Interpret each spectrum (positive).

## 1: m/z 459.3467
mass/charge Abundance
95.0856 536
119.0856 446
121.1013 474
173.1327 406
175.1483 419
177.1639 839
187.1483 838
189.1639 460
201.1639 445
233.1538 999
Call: Ion C29H47O4+, likely [M+H]+ of C29H46O4; structure open. Class: Prenol lipids. Estimated probability 0.98. Eluted at 5.0 min.
Peak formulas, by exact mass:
  95.0856 = C7H11+
  119.0856 = C9H11+
  121.1013 = C9H13+
  173.1327 = C13H17+
  175.1483 = C13H19+
  177.1639 = C13H21+
  187.1483 = C14H19+
  189.1639 = C14H21+
  201.1639 = C15H21+
  233.1538 = C15H21O2+

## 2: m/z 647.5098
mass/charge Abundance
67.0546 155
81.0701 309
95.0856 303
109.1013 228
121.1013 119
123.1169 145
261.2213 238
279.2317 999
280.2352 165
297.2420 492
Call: The ion is C36H71O9+. This ion alone may not settle the call. Estimated probability 0.95. Eluted at 4.9 min.
Peak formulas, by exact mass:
  67.0546 = C5H7+
  81.0701 = C6H9+
  95.0856 = C7H11+
  109.1013 = C8H13+
  121.1013 = C9H13+
  123.1169 = C9H15+
  261.2213 = C18H29O+
  279.2317 = C18H31O2+
  297.2420 = C18H33O3+

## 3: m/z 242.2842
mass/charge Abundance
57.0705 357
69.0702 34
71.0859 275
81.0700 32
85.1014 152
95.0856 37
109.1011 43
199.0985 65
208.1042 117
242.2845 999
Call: The ion is C16H36N+. Class: Organonitrogen compounds. Estimated probability 1.00. Eluted at 4.9 min.
Peak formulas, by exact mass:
  57.0705 = C4H9+
  69.0702 = C5H9+
  71.0859 = C5H11+
  85.1014 = C6H13+
  242.2845 = C16H36N+ (precursor)

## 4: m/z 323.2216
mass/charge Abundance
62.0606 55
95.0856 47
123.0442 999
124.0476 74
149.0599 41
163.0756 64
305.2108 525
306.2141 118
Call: Ion C19H31O4+, likely [M+H]+ of C19H30O4; structure open. Estimated probability 0.98. Eluted at 4.9 min.
Peak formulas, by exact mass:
  95.0856 = C7H11+
  123.0442 = C7H7O2+
  149.0599 = C9H9O2+
  163.0756 = C10H11O2+
  305.2108 = C19H29O3+
Structure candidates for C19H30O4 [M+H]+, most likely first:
  17% O=C(O)CCCCCCCCCCCCc1cc(O)cc(O)c1 (in silico)
  83% other

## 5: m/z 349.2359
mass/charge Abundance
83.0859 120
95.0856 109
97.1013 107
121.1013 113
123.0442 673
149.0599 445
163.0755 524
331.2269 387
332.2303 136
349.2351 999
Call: The ion is C21H33O4+. Estimated probability 0.99. Eluted at 5.1 min.
Peak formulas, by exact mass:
  83.0859 = C6H11+
  95.0856 = C7H11+
  97.1013 = C7H13+
  121.1013 = C9H13+
  123.0442 = C7H7O2+
  149.0599 = C9H9O2+
  163.0755 = C10H11O2+
  331.2269 = C21H31O3+
  349.2351 = C21H33O4+ (precursor)

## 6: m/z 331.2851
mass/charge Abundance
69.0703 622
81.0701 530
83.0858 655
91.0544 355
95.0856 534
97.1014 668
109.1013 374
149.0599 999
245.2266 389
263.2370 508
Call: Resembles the [M+CH3OH+H]+ spectrum of Nephromopsic acid (CCCCCCCCCCCCCC1OC(=O)C(C)C1C(=O)O, m/z 359.2792); the precursor differs by -CO. That gives C18H34O3 ([M+CH3OH+H]+). The scaffold is a hypothesis. Eluted at 5.1 min.
Peak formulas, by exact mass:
  69.0703 = C5H9+
  81.0701 = C6H9+
  83.0858 = C6H11+
  91.0544 = C7H7+
  95.0856 = C7H11+
  97.1014 = C7H13+
  109.1013 = C8H13+
  245.2266 = C18H29+
  263.2370 = C18H31O+

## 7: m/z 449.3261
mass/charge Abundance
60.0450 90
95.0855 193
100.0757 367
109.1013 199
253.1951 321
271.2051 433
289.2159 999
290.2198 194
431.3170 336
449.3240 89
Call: Ion C27H45O5+, likely [M+H]+ of C27H44O5; structure open. Estimated probability 0.94. Eluted at 5.0 min.
Peak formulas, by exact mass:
  95.0855 = C7H11+
  109.1013 = C8H13+
  271.2051 = C19H27O+
  289.2159 = C19H29O2+
  431.3170 = C27H43O4+
  449.3240 = C27H45O5+ (precursor)

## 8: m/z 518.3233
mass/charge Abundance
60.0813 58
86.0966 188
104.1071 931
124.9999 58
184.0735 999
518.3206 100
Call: [M+H]+ of LPC 18:3, C26H48NO7P (rule-based lipid annotation). Eluted at 4.9 min.
Peak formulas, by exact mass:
  60.0813 = C3H10N+
  86.0966 = C5H12N+
  104.1071 = C5H14NO+
  124.9999 = C2H6O4P+
  184.0735 = C5H15NO4P+
  518.3206 = C26H49NO7P+ (precursor)

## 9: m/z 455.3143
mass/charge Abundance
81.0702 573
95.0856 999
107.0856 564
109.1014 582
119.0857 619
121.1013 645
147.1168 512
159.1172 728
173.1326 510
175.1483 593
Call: The ion is C29H43O4+. Possibly formed in the source. Estimated probability 1.00. Eluted at 5.0 min.
Peak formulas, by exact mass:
  81.0702 = C6H9+
  95.0856 = C7H11+
  107.0856 = C8H11+
  109.1014 = C8H13+
  119.0857 = C9H11+
  121.1013 = C9H13+
  147.1168 = C11H15+
  159.1172 = C12H15+
  173.1326 = C13H17+
  175.1483 = C13H19+

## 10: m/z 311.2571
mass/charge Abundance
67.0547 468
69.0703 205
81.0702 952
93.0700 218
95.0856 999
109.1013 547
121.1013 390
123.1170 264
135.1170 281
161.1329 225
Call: The ion is C19H35O3+. Class: Fatty Acyls. Estimated probability 1.00. Eluted at 4.9 min.
Peak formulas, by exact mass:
  67.0547 = C5H7+
  69.0703 = C5H9+
  81.0702 = C6H9+
  93.0700 = C7H9+
  95.0856 = C7H11+
  109.1013 = C8H13+
  121.1013 = C9H13+
  123.1170 = C9H15+
  135.1170 = C10H15+
  161.1329 = C12H17+

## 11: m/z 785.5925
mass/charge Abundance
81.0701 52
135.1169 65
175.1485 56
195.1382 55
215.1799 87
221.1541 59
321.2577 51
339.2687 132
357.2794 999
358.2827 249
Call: The ion is C48H81O8+. Class: Steroids and steroid derivatives. Estimated probability 1.00. Eluted at 5.0 min.
Peak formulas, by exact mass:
  81.0701 = C6H9+
  135.1169 = C10H15+
  175.1485 = C13H19+
  195.1382 = C12H19O2+
  215.1799 = C16H23+
  221.1541 = C14H21O2+
  321.2577 = C24H33+
  339.2687 = C24H35O+
  357.2794 = C24H37O2+
Structure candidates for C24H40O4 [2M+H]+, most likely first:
  30% Deoxycholic acid, CC(CCC(=O)O)C1CCC2C3CCC4CC(O)CCC4(C)C3CC(O)C12C
  13% ChenoDeoxyCholic acid, CC(CCC(=O)O)C1CCC2C3C(O)CC4CC(O)CCC4(C)C3CCC12C
  5% Hyodeoxycholic acid, CC(CCC(=O)O)C1CCC2C3CC(O)C4CC(O)CCC4(C)C3CCC12C
  4% CC(CCC(=O)O)C1CCC2C3CCC4CC(O)CCC4(C)C3C(O)CC12C
  3% 1beta,3alpha-Dihydroxy-5beta-cholan-24-oic Acid, CC(CCC(=O)O)C1CCC2C3CCC4CC(O)CC(O)C4(C)C3CCC12C
  45% other

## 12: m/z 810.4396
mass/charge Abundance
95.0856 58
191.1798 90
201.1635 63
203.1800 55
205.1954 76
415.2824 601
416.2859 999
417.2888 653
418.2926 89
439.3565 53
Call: Unassigned. Eluted at 5.0 min.

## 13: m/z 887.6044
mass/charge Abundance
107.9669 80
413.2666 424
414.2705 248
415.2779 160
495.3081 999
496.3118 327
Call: Unknown. Eluted at 5.0 min.

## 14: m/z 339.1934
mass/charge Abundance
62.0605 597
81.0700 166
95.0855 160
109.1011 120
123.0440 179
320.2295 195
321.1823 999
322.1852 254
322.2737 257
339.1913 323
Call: Ion C20H28NaO3+, likely [M+Na]+ of C20H28O3; structure open. Estimated probability 0.96. Eluted at 5.1 min.
Peak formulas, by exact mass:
  81.0700 = C6H9+
  95.0855 = C7H11+
  109.1011 = C8H13+
  123.0440 = C7H7O2+
  321.1823 = C20H26NaO2+
  339.1913 = C20H28NaO3+ (precursor)

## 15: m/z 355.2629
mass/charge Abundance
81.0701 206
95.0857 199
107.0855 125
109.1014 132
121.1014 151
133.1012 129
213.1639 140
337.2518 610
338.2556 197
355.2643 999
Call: The ion is C24H35O2+. Class: Steroids and steroid derivatives. Possibly formed in the source. Estimated probability 1.00. Eluted at 5.0 min.
Peak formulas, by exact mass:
  81.0701 = C6H9+
  95.0857 = C7H11+
  107.0855 = C8H11+
  109.1014 = C8H13+
  121.1014 = C9H13+
  133.1012 = C10H13+
  213.1639 = C16H21+
  337.2518 = C24H33O+
  355.2643 = C24H35O2+ (precursor)

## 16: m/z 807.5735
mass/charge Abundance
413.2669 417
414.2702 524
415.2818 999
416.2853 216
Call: The ion is C48H80NaO8+. Class: Steroids and steroid derivatives. Estimated probability 1.00. Eluted at 5.0 min.
Peak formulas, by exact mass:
  415.2818 = C24H40NaO4+

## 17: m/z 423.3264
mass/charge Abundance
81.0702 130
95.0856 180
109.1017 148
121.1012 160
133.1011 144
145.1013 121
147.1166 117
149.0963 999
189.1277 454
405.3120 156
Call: The ion is C29H43O2+. Class: Prenol lipids. Estimated probability 0.99. Eluted at 4.9 min.
Peak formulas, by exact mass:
  81.0702 = C6H9+
  95.0856 = C7H11+
  109.1017 = C8H13+
  121.1012 = C9H13+
  133.1011 = C10H13+
  145.1013 = C11H13+
  147.1166 = C11H15+
  149.0963 = C10H13O+
  189.1277 = C13H17O+

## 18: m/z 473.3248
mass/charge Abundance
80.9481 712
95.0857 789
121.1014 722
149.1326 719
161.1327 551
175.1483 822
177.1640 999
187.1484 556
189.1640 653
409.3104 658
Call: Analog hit: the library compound | C=C(C)C1CCC2(C(=O)O)CCC3(C)C(CCC4C5(C)CCC(=O)C(C)(C)C5C(O)CC43C)C12 | [M+H]+ | delta +1.9793 | +O -CH2. Formula C29H44O5, [M+H]+. Treat the relationship as a lead only. Eluted at 5.0 min.
Peak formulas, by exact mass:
  95.0857 = C7H11+
  121.1014 = C9H13+
  149.1326 = C11H17+
  161.1327 = C12H17+
  175.1483 = C13H19+
  177.1640 = C13H21+
  187.1484 = C14H19+
  189.1640 = C14H21+
  409.3104 = C28H41O2+

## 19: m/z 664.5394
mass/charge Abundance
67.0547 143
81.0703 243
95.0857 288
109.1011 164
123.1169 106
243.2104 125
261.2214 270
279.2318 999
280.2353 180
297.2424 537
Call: Ion C36H74NO9+, likely [M+NH4]+ of C36H70O9; structure open. Class: Fatty Acyls. Estimated probability 0.94. Eluted at 4.9 min.
Peak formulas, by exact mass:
  67.0547 = C5H7+
  81.0703 = C6H9+
  95.0857 = C7H11+
  109.1011 = C8H13+
  123.1169 = C9H15+
  243.2104 = C18H27+
  261.2214 = C18H29O+
  279.2318 = C18H31O2+
  297.2424 = C18H33O3+

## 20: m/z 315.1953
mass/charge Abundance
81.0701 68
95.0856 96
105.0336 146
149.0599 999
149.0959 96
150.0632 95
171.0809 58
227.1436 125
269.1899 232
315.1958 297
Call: The ion is C20H27O3+. Estimated probability 1.00. Eluted at 4.9 min.
Peak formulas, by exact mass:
  81.0701 = C6H9+
  95.0856 = C7H11+
  105.0336 = C7H5O+
  149.0599 = C9H9O2+
  149.0959 = C10H13O+
  171.0809 = C12H11O+
  227.1436 = C16H19O+
  269.1899 = C19H25O+
  315.1958 = C20H27O3+ (precursor)

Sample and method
Organism: Mus musculus
Acquired on: QExactive
Sample: time: 2 weeks; strain: DBA/2J; material: feces
Project: Mouse Paroxetine administration
Tags: fecal metabolome, paroxetine, mouse
Repository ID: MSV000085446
